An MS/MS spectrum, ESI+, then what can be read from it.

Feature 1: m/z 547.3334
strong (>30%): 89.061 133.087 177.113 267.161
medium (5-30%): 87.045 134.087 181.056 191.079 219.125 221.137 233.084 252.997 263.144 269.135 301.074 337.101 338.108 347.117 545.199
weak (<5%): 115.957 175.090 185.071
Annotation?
dodecaethylene glycol, OCCOCCOCCOCCOCCOCCOCCOCCOCCOCCOCCOCCO; C24H50O13, [M+H]+. No standard was run. It comes off at 2.8 min.
Ranked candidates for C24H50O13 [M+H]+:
  dodecaethylene glycol, OCCOCCOCCOCCOCCOCCOCCOCCOCCOCCOCCOCCO, p=0.98
  not listed, p=0.02
Peaks:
  337.101 = C9H21O13+
  269.135 = C21H17+
  267.161 = C15H23O4+
  263.144 = C19H19O+
  219.125 = C10H19O5+
  177.113 = C8H17O4+
  133.087 = C6H13O3+
  89.061 = C4H9O2+
  87.045 = C4H7O2+

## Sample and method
Organism: Homo sapiens
Acquired on: maXis
Preparation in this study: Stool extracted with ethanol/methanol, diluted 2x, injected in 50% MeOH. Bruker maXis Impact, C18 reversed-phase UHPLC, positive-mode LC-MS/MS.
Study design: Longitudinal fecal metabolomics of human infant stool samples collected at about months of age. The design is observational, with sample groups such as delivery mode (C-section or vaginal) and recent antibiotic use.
Sample: treatment: antibiotic use within <1 week; material: stool; clinical group: vaginal birth; extract: 90% EtOH
Dataset: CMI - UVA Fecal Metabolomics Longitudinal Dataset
Tags: CMI, GNPS, Fecal, Metabolomics
Repository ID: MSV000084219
